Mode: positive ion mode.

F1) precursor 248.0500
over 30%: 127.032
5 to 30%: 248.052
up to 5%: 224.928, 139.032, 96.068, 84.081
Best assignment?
Unknown. Retention time: 47 s.

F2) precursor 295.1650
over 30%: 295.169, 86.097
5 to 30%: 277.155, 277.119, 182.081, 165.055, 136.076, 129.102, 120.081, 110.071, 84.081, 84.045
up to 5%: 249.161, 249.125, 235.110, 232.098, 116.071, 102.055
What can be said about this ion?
No confident match or formula. Retention time: 169 s.

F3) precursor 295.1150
over 30%: 162.041 [C6H4N5O+], 136.062 [C5H6N5+], 134.081 [C5H12NO3+]
5 to 30%: 236.152, 120.081 [C8H10N+], 116.071 [C5H10NO2+], 86.097 [C5H12N+]
up to 5%: 295.113 [precursor], 277.154, 250.144, 221.129, 217.134, 166.086, 129.102, 120.045, 102.055 [C4H8NO2+], 84.081 [C5H10N+], 84.045
Annotation?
Likely formula C11H14N6O4 ([M+H]+, ion C11H15N6O4+). Retention time: 187 s.
Possible structures for C11H14N6O4 [M+H]+ (probability): COC(=O)C(NC(=O)Nc1ncnc2nc[nH]c12)C(C)O (in silico), p=0.21 | something else, p=0.79

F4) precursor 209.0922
over 30%: 192.065 [C10H10NO3+ loss of NH3], 174.055 [C10H8NO2+ loss of H2O + NH3], 150.055 [C8H8NO2+ loss of C2H5NO], 146.060 [C9H8NO+ loss of CH5NO2], 136.076 [C8H10NO+ (piece *CC(=O)c1ccccc1N)], 94.065 [C6H8N+ (piece *c1ccccc1N)]
5 to 30%: 209.096, 164.071 [C9H10NO2+ loss of CH3NO], 163.087 [C9H11N2O+ loss of CH2O2], 147.021, 132.044 [C8H6NO+ loss of C2H7NO2], 120.044 [C7H6NO+ (piece *C(=O)c1ccccc1N)], 118.065 [C8H8N+ loss of C2H5NO3], 104.050 [C7H6N+], 99.008 [C4H3O3+]
up to 5%: 118.989, 105.010, 91.054
Which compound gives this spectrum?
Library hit: Kynurenine; C10H12N2O3; [M+H]+; Nc1ccccc1C(=O)CC(N)C(=O)O. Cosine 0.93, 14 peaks. Retention time: 91 s.

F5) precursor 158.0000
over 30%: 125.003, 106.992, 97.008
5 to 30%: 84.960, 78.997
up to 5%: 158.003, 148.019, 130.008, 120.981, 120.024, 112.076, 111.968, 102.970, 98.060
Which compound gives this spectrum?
No confident match or formula. Retention time: 47 s.

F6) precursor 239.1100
over 30%: 131.086 [C10H11+], 121.065 [C8H9O+]
5 to 30%: 239.109 [precursor], 177.091 [C11H13O2+ loss of C2H6S], 159.081 [C11H11O+ loss of C2H8OS], 131.049 [C9H7O+], 129.070 [C10H9+], 105.070 [C8H9+], 103.054 [C8H7+], 91.054 [C7H7+]
up to 5%: 133.065, 129.102, 117.070, 116.071, 107.049 [C7H7O+], 86.097, 84.081, 79.054 [C6H7+]
What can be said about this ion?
Composition C13H19O2S+; not identified further. Retention time: 177 s.

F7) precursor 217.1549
over 30%: 200.128 [C10H18NO3+ loss of NH3], 88.112 [C5H14N+], 84.045 [C4H6NO+]
5 to 30%: 217.155 [precursor], 171.149 [C9H19N2O+ loss of CH2O2], 130.050 [C5H8NO3+ loss of C5H13N]
up to 5%: 199.144 [C10H19N2O2+ loss of H2O], 172.133 [C9H18NO2+ loss of CH3NO], 143.070, 140.071, 130.123, 120.081, 102.055, 98.060, 95.085, 86.096, 85.029 [C4H5O2+]
What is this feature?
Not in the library, but it fragments like Theanine (CCNC(=O)CCC(N)C(=O)O) offset by +42.0470 = +C3H6. So [M+H]+ of C10H20N2O3. The link is tentative. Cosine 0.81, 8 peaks. Retention time: 184 s.

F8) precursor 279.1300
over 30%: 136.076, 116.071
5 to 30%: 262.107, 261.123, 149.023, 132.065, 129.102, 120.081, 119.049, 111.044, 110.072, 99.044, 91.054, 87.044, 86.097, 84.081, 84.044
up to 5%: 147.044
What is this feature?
Unknown. Retention time: 128 s.

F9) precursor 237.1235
over 30%: 237.124 [precursor], 166.086 [C9H12NO2+ loss of C3H5NO], 121.076 [C7H9N2+], 120.081 [C8H10N+]
5 to 30%: 219.115, 191.118 [C11H15N2O+ loss of CH2O2], 86.097 [C5H12N+], 84.081 [C5H10N+]
up to 5%: 220.097, 219.149, 205.097, 160.068, 149.060, 131.049, 129.102, 129.028, 127.032, 83.086
Annotation?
Likely formula C12H16N2O3 ([M+H]+, ion C12H17N2O3+). Retention time: 150 s.
Possible structures for C12H16N2O3 [M+H]+ (probability): Ala-phe, CC(N)C(=O)NC(Cc1ccccc1)C(=O)O, p=0.29 | something else, p=0.71

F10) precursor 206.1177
over 30%: 206.117 [precursor], 146.097 [C10H12N+ loss of C2H4O2]
5 to 30%: 192.066, 188.143, 188.126, 188.107 [C12H14NO+ loss of H2O], 188.071, 178.050, 174.091 [C11H12NO+ loss of CH4O], 162.128 [C11H16N+ loss of CO2], 146.071, 135.081 [C9H11O+ loss of C3H5NO], 119.073 [C8H9N+•], 116.053, 100.076 [C5H10NO+], 86.060 [C4H8NO+]
up to 5%: 160.112 [C11H14N+ loss of CH2O2], 84.081 [C5H10N+]
Best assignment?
Composition C12H16NO2+; not identified further. Retention time: 192 s.
Possible structures for C12H17NO3 [M+H-H2O]+ (probability): methyl 2-[(2-hydroxy-2-phenylethyl)amino]propanoate, COC(=O)C(C)NCC(O)c1ccccc1, p=0.26 | 3-[(2-hydroxy-2-phenylethyl)amino]butanoic acid, CC(CC(=O)O)NCC(O)c1ccccc1, p=0.07 | something else, p=0.67

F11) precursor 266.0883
over 30%: 266.088 [precursor], 206.067 [C8H8N5O2+ loss of C2H4O2], 188.057 [C8H6N5O+ loss of C2H6O3], 162.078 [C7H8N5+], 136.062 [C5H6N5+]
5 to 30%: 248.076, 220.083 [C9H10N5O2+ loss of CH2O2], 159.084, 150.078 [C6H8N5+], 113.023 [C5H5O3+], 85.029 [C4H5O2+], 84.081
up to 5%: 216.052 [C9H6N5O2+ loss of CH6O2], 206.118, 164.143, 129.102, 110.071, 86.097
What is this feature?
Likely formula C10H11N5O4 ([M+H]+, ion C10H12N5O4+). Retention time: 124 s.

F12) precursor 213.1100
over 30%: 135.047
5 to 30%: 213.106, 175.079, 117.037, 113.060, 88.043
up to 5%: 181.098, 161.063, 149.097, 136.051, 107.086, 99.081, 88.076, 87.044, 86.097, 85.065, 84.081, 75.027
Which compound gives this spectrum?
No annotation. Retention time: 149 s.

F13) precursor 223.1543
over 30%: 103.075 [C5H11O2+], 89.060 [C4H9O2+]
5 to 30%: 165.112 [C7H17O4+ loss of C3H6O], 147.102 [C7H15O3+ loss of C3H8O2], 146.060, 129.102, 117.091 [C6H13O2+], 107.070 [C4H11O3+], 101.060 [C5H9O2+], 95.049 [C6H7O+], 87.044 [C4H7O2+], 86.097, 84.081
up to 5%: 205.107, 163.112, 161.117, 117.054, 115.075
What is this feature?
Likely formula C10H22O5 ([M+H]+, ion C10H23O5+). Retention time: 190 s.
Possible structures for C10H22O5 [M+H]+ (probability): CC(O)COC(C)COCCOCCO (in silico), p=0.16 | 2-[2-[2-(2-hydroxyethoxy)ethoxy]propoxy]propan-1-ol, CC(CO)OCC(C)OCCOCCO, p=0.08 | CC(CO)OC(C)COCCOCCO (in silico), p=0.03 | something else, p=0.73

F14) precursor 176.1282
over 30%: 176.128 [precursor], 117.055 [C5H9O3+ loss of C3H9N]
5 to 30%: 118.086 [C5H12NO2+ loss of C3H6O], 85.029 [C4H5O2+ loss of C4H13NO]
up to 5%: 158.081, 144.102 [C7H14NO2+ loss of CH4O], 140.070, 130.086, 126.091, 125.003, 116.070, 112.076, 102.091, 100.076 [C5H10NO+ loss of C3H8O2], 99.044, 98.060, 75.044
What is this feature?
Composition C8H18NO3+; not identified further. Retention time: 51 s.

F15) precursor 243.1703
over 30%: 243.170 [precursor], 127.050 [C5H7N2O2+]
5 to 30%: 156.102 [C8H14NO2+ loss of C4H9NO], 117.055 [C5H9O3+], 100.076 [C5H10NO+]
up to 5%: 202.039, 197.165 [C11H21N2O+ loss of CH2O2], 197.129, 184.097 [C9H14NO3+ loss of C3H9N], 129.102, 128.071 [C6H10NO2+], 124.076 [C7H10NO+], 123.044, 110.023, 99.044 [C5H7O2+], 86.097 [C5H12N+], 84.081 [C5H10N+], 81.034 [C5H5O+]
What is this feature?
Composition C12H23N2O3+; not identified further. Retention time: 89 s.

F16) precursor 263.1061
over 30%: 263.105 [precursor], 115.039 [C5H7O3+], 86.097 [C5H12N+]
5 to 30%: 245.128, 231.113, 231.080 [C9H15N2O3S+ loss of CH4O], 192.069 [C7H14NO3S+ loss of C3H5NO], 186.076 [C8H12NO4+ loss of C2H7NS], 154.050 [C7H8NO3+], 150.058 [C5H12NO2S+], 149.074 [C5H13N2OS+], 144.065 [C6H10NO3+], 132.048 [C5H10NOS+], 102.037 [C4H8NS+], 87.044 [C4H7O2+], 84.081 [C5H10N+]
up to 5%: 160.043 [C6H10NO2S+], 129.102 [C6H13N2O+]
What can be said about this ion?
Likely formula C10H18N2O4S ([M+H]+, ion C10H19N2O4S+). Retention time: 155 s.

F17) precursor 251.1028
over 30%: 146.060 [C9H8NO+]
5 to 30%: 251.103 [precursor], 88.039 [C3H6NO2+]
up to 5%: 234.113, 233.129, 233.094, 219.112, 216.066, 215.082, 206.117, 129.102, 120.081, 86.097, 84.081, 84.045
What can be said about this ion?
Likely formula C12H14N2O4 ([M+H]+, ion C12H15N2O4+). Retention time: 144 s.
Possible structures for C12H14N2O4 [M+H]+ (probability): COC(=O)C(N)CC1(O)C(=O)Nc2ccccc21 (in silico), p=0.10 | something else, p=0.90

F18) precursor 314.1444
over 30%: 211.060 [C10H11O5+], 133.050 [C5H9O4+], 115.039 [C5H7O3+], 97.028 [C5H5O2+]
5 to 30%: 265.092 [C10H17O8+ loss of CH7NO], 247.081 [C10H15O7+ loss of CH9NO2], 229.071 [C10H13O6+ loss of CH11NO3], 169.050 [C8H9O4+], 157.050 [C7H9O4+], 150.076 [C5H12NO4+], 129.102, 103.039 [C4H7O3+], 87.044 [C4H7O2+], 85.029 [C4H5O2+], 84.081
up to 5%: 143.034 [C6H7O4+], 127.039 [C6H7O3+], 110.071
Identity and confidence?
Likely formula C11H20O9 ([M+NH4]+, ion C11H24NO9+). Likely class: Organooxygen compounds. Retention time: 52 s.

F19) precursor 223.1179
over 30%: 117.055 [C5H9O3+]
5 to 30%: 144.035, 89.060 [C4H9O2+], 87.044 [C4H7O2+], 86.097
up to 5%: 205.134, 191.118, 179.118, 163.097, 143.027, 135.065, 133.086 [C6H13O3+ loss of C3H6O3], 129.102, 126.025, 120.081, 103.075, 103.039, 84.081
Annotation?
Likely formula C9H18O6 ([M+H]+, ion C9H19O6+). Retention time: 171 s.
Possible structures for C9H18O6 [M+H]+ (probability): methyl 2-[2-[2-(2-hydroxyethoxy)ethoxy]ethoxy]acetate, COC(=O)COCCOCCOCCO, p=0.22 | 2-[2-(2-hydroxyethoxy)ethoxy]ethyl 2-methoxyacetate, COCC(=O)OCCOCCOCCO, p=0.12 | something else, p=0.66

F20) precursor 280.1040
over 30%: 280.104 [precursor], 220.083 [C9H10N5O2+ loss of C2H4O2], 188.057 [C8H6N5O+ loss of C3H8O3], 136.062 [C5H6N5+]
5 to 30%: 248.077 [C10H10N5O3+ loss of CH4O], 206.067 [C8H8N5O2+ loss of C3H6O2], 148.095, 147.092 [C9H11N2+], 113.023 [C5H5O3+]
up to 5%: 262.107, 216.051, 178.072, 160.062, 145.049, 129.102, 99.044, 86.096, 84.081
Identity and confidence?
Likely formula C11H13N5O4 ([M+H]+, ion C11H14N5O4+). Likely class: Carboxylic acids and derivatives. Retention time: 191 s.
Possible structures for C11H13N5O4 [M+H]+ (probability): COC(=O)CC(Nc1ncnc2nc[nH]c12)C(=O)OC (in silico), p=0.17 | something else, p=0.83

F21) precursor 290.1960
over 30%: 99.044 [C5H7O2+]
5 to 30%: 290.199 [precursor], 159.065 [C7H11O4+], 129.102, 120.081 [C8H10N+], 86.097 [C5H12N+], 85.029 [C4H5O2+], 84.081 [C5H10N+]
up to 5%: 274.974, 272.165, 230.119, 218.139, 161.081, 158.118, 145.050, 136.076, 110.071, 84.045
What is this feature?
Composition C14H28NO5+; not identified further. Retention time: 188 s.

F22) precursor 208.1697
over 30%: 208.170 [precursor], 178.159 [C12H20N+ loss of CH2O]
5 to 30%: 190.123, 176.107
up to 5%: 190.086, 180.102, 176.143 [C12H18N+ loss of CH4O], 162.128 [C11H16N+ loss of C2H6O], 162.091, 149.060, 148.112, 143.997, 138.055, 131.050, 94.065 [C6H8N+], 86.096 [C5H12N+], 84.960, 84.081
Best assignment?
Composition C13H22NO+; not identified further. Retention time: 181 s.

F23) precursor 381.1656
over 30%: 381.167 [precursor], 276.123 [C15H18NO4+], 258.112 [C15H16NO3+], 244.097 [C14H14NO3+], 243.113 [C14H15N2O2+], 202.086 [C12H12NO2+], 184.076 [C12H10NO+], 170.060 [C11H8NO+], 156.081 [C11H10N+], 144.081 [C10H10N+], 136.062, 129.102 [C6H13N2O+], 86.097 [C5H12N+], 84.081 [C5H10N+]
5 to 30%: 364.141, 363.155 [C18H23N2O6+ loss of H2O], 346.129 [C18H20NO6+ loss of H2O + NH3], 130.065 [C9H8N+]
Identity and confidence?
Level 4: C18H24N2O7 | [M+H]+. Retention time: 182 s.

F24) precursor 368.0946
over 30%: 239.052 [C7H15N2O3S2+], 222.025 [C7H12NO3S2+], 191.048 [C6H11N2O3S+], 144.065 [C6H10NO3+], 122.009
5 to 30%: 279.046 [C9H15N2O4S2+ loss of C3H7NO2], 257.059 [C10H13N2O4S+], 145.061 [C5H9N2O3+], 130.050 [C5H8NO3+], 112.039 [C5H6NO2+], 92.016 [C2H6NOS+], 90.055 [C3H8NO2+], 84.044 [C4H6NO+]
up to 5%: 261.036, 181.061, 129.102, 113.034, 84.081
What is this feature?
Likely formula C12H21N3O6S2 ([M+H]+, ion C12H22N3O6S2+). Retention time: 170 s.

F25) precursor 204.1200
over 30%: 158.118 [C8H16NO2+ loss of CH2O2]
5 to 30%: 204.124 [precursor], 181.011, 148.062, 145.086 [C7H13O3+ loss of C2H5NO], 130.050 [C5H8NO3+ loss of C4H10O], 115.075 [C6H11O2+ loss of C3H7NO2], 112.112 [C7H14N+ loss of C2H4O4], 85.029 [C4H5O2+]
up to 5%: 145.050, 144.066 [C6H10NO3+ loss of C3H8O], 138.055 [C7H8NO2+ loss of C2H10O2], 126.055 [C6H8NO2+ loss of C3H10O2], 113.060, 90.055, 86.097, 85.065, 84.045
Which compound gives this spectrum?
Composition C9H18NO4+; not identified further. Likely class: Carboxylic acids and derivatives. Retention time: 64 s.

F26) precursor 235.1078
over 30%: 235.108 [precursor], 175.087 [C10H11N2O+ loss of C2H4O2], 158.060 [C10H8NO+ loss of C2H7NO2]
5 to 30%: 218.081 [C12H12NO3+ loss of NH3], 217.129, 217.098 [C12H13N2O2+ loss of H2O], 174.092 [C11H12NO+ loss of CH3NO2], 157.076 [C10H9N2+ loss of C2H6O3], 132.044 [C8H6NO+], 130.065 [C9H8N+], 105.074, 104.071 [C4H10NO2+]
up to 5%: 203.110, 186.055 [C11H8NO2+ loss of CH7NO], 185.100, 133.065, 120.081, 86.097
Best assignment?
Likely formula C12H14N2O3 ([M+H]+, ion C12H15N2O3+). Retention time: 181 s.
Possible structures for C12H14N2O3 [M+H]+ (probability): COC(=O)C(N)CC1C(=O)Nc2ccccc21 (in silico), p=0.15 | COC(=O)CC1c2ccccc2NC(=O)C1N, p=0.05 | COC(=O)C1CC2c3ccccc3NOC2N1, p=0.05 | COC(=O)C1CC2(O)c3ccccc3NC2N1, p=0.05 | something else, p=0.70

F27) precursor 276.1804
over 30%: 276.182 [precursor], 99.044 [C5H7O2+], 85.029 [C4H5O2+]
5 to 30%: 159.065 [C7H11O4+], 145.050 [C6H9O4+], 129.102, 88.022, 86.097 [C5H12N+], 84.081 [C5H10N+]
up to 5%: 258.148, 199.094, 155.016, 144.102 [C7H14NO2+], 127.021, 122.009, 120.081 [C8H10N+], 110.071, 84.044
Which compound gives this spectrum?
Fragments are those of a acylcarnitine. Mass fits CAR 6:0;O, C13H25NO5, as [M+H]+. Retention time: 128 s.

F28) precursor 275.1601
over 30%: 132.102 [C6H14NO2+], 86.097 [C5H12N+], 84.045 [C4H6NO+]
5 to 30%: 258.133 [C12H20NO5+ loss of NH3], 257.186, 257.152, 215.119, 198.112 [C10H16NO3+ loss of C2H7NO2], 162.076 [C6H12NO4+], 144.066 [C6H10NO3+], 129.102 [C6H13N2O+], 120.081 [C8H10N+], 116.071 [C5H10NO2+], 110.071, 106.086 [C4H12NO2+], 102.055 [C4H8NO2+], 88.076 [C4H10NO+], 84.081 [C5H10N+]
What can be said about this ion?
Likely formula C12H22N2O5 ([M+H]+, ion C12H23N2O5+). Likely class: Carboxylic acids and derivatives. Retention time: 192 s.
Possible structures for C12H22N2O5 [M+H]+ (probability): COC(=O)C(N)CCC(=O)NC(CC(C)C)C(=O)O (in silico), p=0.08 | CCC(C)C(NC(=O)CCC(N)C(=O)OC)C(=O)O (in silico), p=0.03 | something else, p=0.89

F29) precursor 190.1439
over 30%: 190.144 [precursor], 131.070 [C6H11O3+ loss of C3H9N]
5 to 30%: 99.044 [C5H7O2+ loss of C4H13NO], 89.060 [C4H9O2+]
up to 5%: 172.956, 158.117, 158.081, 144.102, 140.071, 132.102 [C6H14NO2+ loss of C3H6O], 114.091, 112.076, 102.055, 98.060, 88.076, 88.022, 85.029, 84.081
Identity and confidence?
Composition C9H20NO3+; not identified further. Retention time: 59 s.
Possible structures for C9H20NO3 [M]+ (probability): [(2R)-4-ethoxy-2-hydroxy-4-oxobutyl]-trimethylazanium, CCOC(=O)CC(O)C[N+](C)(C)C, p=0.09 | CC(O)CC(=O)OCC[N+](C)(C)C (in silico), p=0.06 | C[N+](C)(C)CCCC(=O)OCCO (in silico), p=0.03 | something else, p=0.82

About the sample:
Source given for the study: environmental samples
Mass spectrometer: Q Exactive
Study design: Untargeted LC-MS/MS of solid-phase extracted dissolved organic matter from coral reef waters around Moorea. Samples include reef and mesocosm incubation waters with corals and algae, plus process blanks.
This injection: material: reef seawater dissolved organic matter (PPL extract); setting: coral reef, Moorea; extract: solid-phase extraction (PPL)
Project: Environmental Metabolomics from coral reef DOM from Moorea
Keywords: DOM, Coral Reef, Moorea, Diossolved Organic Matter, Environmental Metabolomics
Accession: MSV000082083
